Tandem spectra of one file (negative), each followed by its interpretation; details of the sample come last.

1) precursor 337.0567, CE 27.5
(55.019 2);(57.034 8) "C3H5O-";(59.014 6) "C2H3O2-";(71.014 5) "C3H3O2-";(72.993 4) "C2HO3-";(83.014 2);(85.030 100) "C4H5O2-";(86.033 2);(111.009 2);(117.035 7) "C8H5O-";(119.050 7) "C8H7O-";(129.019 2);(145.029 22) "C9H5O2-";(147.030 58) "C5H7O5-";(163.040 6) "C9H7O3-";(293.067 3)
ID: Likely formula C15H14O9 ([M-H]-, ion C15H13O9-). Estimated probability 0.98.
Structure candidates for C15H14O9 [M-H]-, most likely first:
O=C(C=Cc1ccc(O)cc1)OC(C(=O)O)C1OC(=O)C(O)C1O (in silico): 0.07
O=C(O)CC(C(=O)O)C(OC(=O)C=Cc1ccc(O)cc1)C(=O)O: 0.04
O=C(O)CC(CC(=O)O)(OC(=O)C=Cc1ccc(O)cc1)C(=O)O (in silico): 0.04
not listed: 0.85

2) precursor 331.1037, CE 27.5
(85.030 3);(110.001 7);(113.025 3);(125.025 6) "C6H5O3-";(137.996 10);(139.004 2);(152.012 3);(153.019 100) "C7H5O4-";(154.024 4);(155.035 2);(167.035 12) "C8H7O4-";(168.043 53) "C8H8O4-•";(169.050 10) "C8H9O4-";(331.103 7) "precursor"
ID: Ion formula C14H19O9-; adduct and structure open. Class: Organooxygen compounds. Estimated probability 1.00.

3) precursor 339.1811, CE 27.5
(59.014 3);(72.993 3);(97.066 6) "C6H9O-";(125.061 16) "C7H9O2-";(143.071 70) "C7H11O3-";(144.075 2);(151.113 14) "C10H15O-";(169.123 100) "C10H17O2-";(170.127 6);(213.113 92) "C11H17O4-";(214.117 5);(339.182 17) "precursor"
ID: Likely formula C18H28O6 ([M-H]-, ion C18H27O6-). Estimated probability 0.99.

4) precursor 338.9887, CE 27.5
(78.959 100) "O3P-";(96.970 62) "H2O4P-";(138.980 2);(158.925 11);(176.936 3);(223.001 4);(240.876 2);(241.012 37) "C6H10O8P-";(259.022 3);(320.978 6);(338.988 45) "precursor"
ID: Ion formula C6H13O12P2-; adduct and structure open. Class: Organooxygen compounds. Estimated probability 1.00.

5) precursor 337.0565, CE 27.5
(57.034 12) "C3H5O-";(59.014 5) "C2H3O2-";(71.014 2);(72.993 2);(85.029 100) "C4H5O2-";(86.033 2);(117.034 5) "C8H5O-";(119.050 7) "C8H7O-";(129.019 6) "C5H5O4-";(145.029 22) "C9H5O2-";(147.030 28) "C5H7O5-";(163.040 7) "C9H7O3-";(191.020 35) "C6H7O7-";(293.066 4)
ID: Ion formula C15H13O9-; adduct and structure open. Estimated probability 1.00.

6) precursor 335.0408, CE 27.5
(57.034 13) "C3H5O-";(59.014 12) "C2H3O2-";(71.014 5) "C3H3O2-";(83.014 2);(85.030 12) "C4H5O2-";(96.960 3);(101.024 3);(109.030 4) "C6H5O2-";(129.019 100) "C5H5O4-";(130.023 3);(133.029 21) "C8H5O2-";(135.045 10) "C8H7O2-";(161.024 56) "C9H5O3-";(162.029 3);(173.009 40) "C6H5O6-";(173.119 4);(174.032 2);(179.035 3);(189.055 2);(231.030 4);(245.045 2);(273.041 7) "C14H9O6-";(335.041 33) "precursor"
ID: Ion formula C15H11O9-; adduct and structure open. Estimated probability 1.00.

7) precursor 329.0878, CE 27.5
(59.014 50) "C2H3O2-";(67.019 3);(71.014 32) "C3H3O2-";(72.993 4) "C2HO3-";(85.029 22) "C4H5O2-";(87.009 3);(89.024 22) "C3H5O3-";(95.014 7) "C5H3O2-";(101.024 16) "C4H5O3-";(108.022 5);(109.030 3);(111.009 3);(113.025 11) "C5H5O3-";(119.035 11) "C4H7O4-";(123.009 24);(123.045 11) "C7H7O2-";(124.017 4);(125.025 3);(127.004 3);(128.036 3);(137.024 9) "C7H5O3-";(138.032 28) "C7H6O3-•";(139.004 3);(152.012 11) "C7H4O4-•";(153.055 26) "C8H9O3-";(166.999 8);(167.035 45) "C8H7O4-";(181.051 5) "C9H9O4-";(182.022 29) "C8H6O5-•";(192.997 3);(197.045 100) "C9H9O5-";(198.048 4);(209.046 16) "C10H9O5-";(269.066 3);(293.125 26);(329.088 70) "precursor"
ID: Likely formula C14H18O9 ([M-H]-, ion C14H17O9-). Estimated probability 0.90.
Structure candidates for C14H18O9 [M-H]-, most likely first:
COc1cc(C(=O)OCC2OC(O)C(O)C(O)C2O)ccc1O: 0.31
not listed: 0.69

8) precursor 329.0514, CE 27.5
(55.019 2);(57.034 15) "C3H5O-";(59.014 7) "C2H3O2-";(71.014 6) "C3H3O2-";(83.014 3);(84.022 2);(85.030 100) "C4H5O2-";(86.033 3);(93.035 3);(111.009 3);(122.037 5);(123.045 3);(129.019 9) "C5H5O4-";(137.025 5) "C7H5O3-";(147.030 15) "C5H7O5-";(191.020 21) "C6H7O7-";(209.030 29) "C6H9O8-";(329.053 3) "precursor"
ID: Likely formula C13H14O10 ([M-H]-, ion C13H13O10-). Class: Organooxygen compounds. Estimated probability 1.00.
Structure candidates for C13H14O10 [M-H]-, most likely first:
O=C(OC(C(=O)O)C(O)C(O)C(O)C(=O)O)c1ccc(O)cc1 (in silico): 0.19
not listed: 0.81

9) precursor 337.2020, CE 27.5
(59.014 8) "C2H3O2-";(69.034 6) "C4H5O-";(80.027 5);(81.035 12) "C5H5O-";(83.014 19) "C4H3O2-";(83.050 6) "C5H7O-";(84.022 20);(85.029 7) "C4H5O2-";(95.050 8) "C6H7O-";(97.030 7) "C5H5O2-";(97.066 34) "C6H9O-";(107.050 26) "C7H7O-";(111.009 10) "C5H3O3-";(113.061 5) "C6H9O2-";(123.081 12) "C8H11O-";(125.061 7) "C7H9O2-";(125.097 38) "C8H13O-";(127.076 7) "C7H11O2-";(135.082 38) "C9H11O-";(139.077 6) "C8H11O2-";(153.092 38) "C9H13O2-";(163.113 14) "C11H15O-";(165.092 11) "C10H13O2-";(191.108 33) "C12H15O2-";(207.103 30) "C12H15O3-";(209.118 32) "C12H17O3-";(223.134 24) "C13H19O3-";(239.128 23);(241.144 26) "C13H21O4-";(243.176 6) "C17H23O-";(250.121 6);(268.131 100) "C14H20O5-•";(269.135 20);(287.166 5) "C18H23O3-";(319.191 38) "C19H27O4-";(337.202 78) "precursor"
ID: Likely formula C19H30O5 ([M-H]-, ion C19H29O5-). Estimated probability 1.00.

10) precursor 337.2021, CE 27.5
(57.034 7) "C3H5O-";(59.014 19) "C2H3O2-";(81.034 6) "C5H5O-";(83.050 8) "C5H7O-";(95.050 7) "C6H7O-";(97.029 6) "C5H5O2-";(97.066 7) "C6H9O-";(107.050 38) "C7H7O-";(109.066 5) "C7H9O-";(119.050 6) "C8H7O-";(123.045 17) "C7H7O2-";(123.082 5) "C8H11O-";(125.061 20) "C7H9O2-";(125.097 21) "C8H13O-";(135.082 21) "C9H11O-";(137.061 15) "C8H9O2-";(153.092 31) "C9H13O2-";(163.113 6) "C11H15O-";(176.084 5);(185.118 20) "C10H17O3-";(189.128 6) "C13H17O-";(191.107 17) "C12H15O2-";(197.118 8) "C11H17O3-";(207.102 5);(217.123 9) "C14H17O2-";(243.175 36) "C17H23O-";(261.186 7) "C17H25O2-";(267.124 9) "C14H19O5-";(287.165 37) "C18H23O3-";(293.212 7) "C18H29O3-";(305.175 34);(319.191 100) "C19H27O4-";(319.229 5);(320.195 11);(322.178 19);(337.202 49) "precursor"
ID: Likely formula C19H30O5 ([M-H]-, ion C19H29O5-). Class: Fatty Acyls. Estimated probability 1.00.

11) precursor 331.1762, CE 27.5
(59.014 100) "C2H3O2-";(61.988 4);(71.014 7) "C3H3O2-";(73.029 2);(85.030 6) "C4H5O2-";(96.960 5);(98.956 8);(99.009 2);(101.024 4) "C4H5O3-";(113.024 2);(161.045 2);(249.149 3);(289.165 3)
ID: Likely formula C16H28O7 ([M-H]-, ion C16H27O7-). Estimated probability 0.95.

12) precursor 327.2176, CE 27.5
(59.014 5) "C2H3O2-";(61.988 1);(69.034 1);(71.014 1);(71.050 1);(73.029 3) "C3H5O2-";(97.066 1);(99.081 2) "C6H11O-";(115.077 2);(121.029 1);(125.097 2);(127.077 5) "C7H11O2-";(129.092 29) "C7H13O2-";(141.092 9) "C8H13O2-";(141.128 2);(155.107 1);(162.988 1);(171.102 2) "C9H15O3-";(185.118 44) "C10H17O3-";(186.121 2);(197.118 33) "C11H17O3-";(198.122 1);(209.118 6);(229.144 1);(291.197 7) "C18H27O3-";(309.208 13) "C18H29O4-";(310.210 1);(311.156 1);(327.218 100) "precursor"
ID: Ion formula C18H31O5-; adduct and structure open. Estimated probability 1.00.

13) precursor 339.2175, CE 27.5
(59.014 51) "C2H3O2-";(95.050 92) "C6H7O-";(97.066 15) "C6H9O-";(99.082 18) "C6H11O-";(109.066 14) "C7H9O-";(113.061 7) "C6H9O2-";(125.061 8) "C7H9O2-";(125.097 16) "C8H13O-";(127.077 75) "C7H11O2-";(145.869 7);(151.113 13) "C10H15O-";(153.128 23) "C10H17O-";(161.025 8) "C9H5O3-";(171.065 10);(179.108 12) "C11H15O2-";(181.123 17) "C11H17O2-";(183.012 10);(183.139 100) "C11H19O2-";(184.141 7);(197.118 11);(209.117 16);(211.134 82) "C12H19O3-";(212.138 9);(229.145 8) "C12H21O4-";(241.145 14) "C13H21O4-";(243.160 39);(245.191 8) "C17H25O-";(254.751 7);(270.147 86) "C14H22O5-•";(279.196 20);(289.181 49) "C18H25O3-";(311.223 15) "C18H31O4-";(321.206 100);(321.241 10);(322.210 10);(339.214 22)
ID: Ion formula C19H31O5-; adduct and structure open. Estimated probability 1.00.

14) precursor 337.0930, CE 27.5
(59.014 4) "C2H3O2-";(73.029 3);(85.030 3);(99.045 2);(128.108 4);(130.087 42);(133.030 23) "C8H5O2-";(135.045 4) "C8H7O2-";(143.035 14) "C6H7O4-";(161.024 100) "C9H5O3-";(162.028 6);(175.061 18) "C7H11O5-"
ID: Likely formula C16H18O8 ([M-H]-, ion C16H17O8-). Class: Cinnamic acids and derivatives. Estimated probability 0.95.
Structure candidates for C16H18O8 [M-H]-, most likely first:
O=C(C=Cc1ccc(O)c(O)c1)OC1CC(O)(C(=O)O)CCC1O: 0.16
O=CC1(O)CC(O)C(O)C(OC(=O)C=Cc2ccc(O)c(O)c2)C1: 0.11
O=C(C=Cc1ccc(O)c(O)c1)OC1CC(O)CC(O)(C(=O)O)C1: 0.06
O=C(C=Cc1ccc(O)c(O)c1)OC1C(C(=O)O)CCC(O)C1O: 0.05
not listed: 0.62

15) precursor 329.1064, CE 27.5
(79.957 2);(95.952 7);(96.960 48) "HO4S-";(219.070 1);(231.070 3) "C10H15O4S-";(249.150 18) "C15H21O3-";(250.153 1);(285.116 3);(311.096 2) "C15H19O5S-";(329.106 100) "precursor"
ID: Likely formula C15H22O6S ([M-H]-, ion C15H21O6S-). Estimated probability 0.97.

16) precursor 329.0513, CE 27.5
(57.034 12) "C3H5O-";(59.014 8) "C2H3O2-";(71.014 8) "C3H3O2-";(72.993 3);(75.009 4) "C2H3O3-";(83.014 4) "C4H3O2-";(84.022 2);(85.030 100) "C4H5O2-";(87.009 3);(88.988 2);(93.035 4);(111.009 6) "C5H3O3-";(129.019 9) "C5H5O4-";(137.025 5) "C7H5O3-";(147.030 11) "C5H7O5-";(191.020 24) "C6H7O7-";(209.030 42) "C6H9O8-";(329.052 3) "precursor"
ID: Likely formula C13H14O10 ([M-H]-, ion C13H13O10-). Class: Organooxygen compounds. Estimated probability 1.00.
Structure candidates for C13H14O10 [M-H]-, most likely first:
O=C(OC(C(=O)O)C(O)C(O)C(O)C(=O)O)c1ccc(O)cc1 (in silico): 0.19
not listed: 0.81

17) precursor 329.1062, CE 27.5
(59.014 2);(79.957 3);(95.952 3);(96.960 90) "HO4S-";(167.107 2);(171.103 2);(231.139 8);(249.149 11) "C15H21O3-";(260.104 2);(285.117 2);(311.096 3);(329.106 100) "precursor"
ID: Likely formula C15H22O6S ([M-H]-, ion C15H21O6S-). Estimated probability 0.98.

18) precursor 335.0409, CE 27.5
(57.034 14) "C3H5O-";(59.014 5) "C2H3O2-";(71.014 3);(83.014 2);(85.030 12) "C4H5O2-";(101.025 3);(109.030 4);(129.019 100) "C5H5O4-";(130.023 3);(133.030 20) "C8H5O2-";(135.045 9) "C8H7O2-";(161.024 54) "C9H5O3-";(162.028 2);(173.009 41) "C6H5O6-";(179.035 2);(219.066 2);(231.030 3);(273.040 6);(335.041 33) "precursor"
ID: Ion formula C15H11O9-; adduct and structure open. Estimated probability 1.00.

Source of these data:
Organism listed for the study: Begonia cucullata
Instrument: Q Exactive
Dataset: Reference metabolome of Begonia cucullata, several tissues, redundant spectra removed
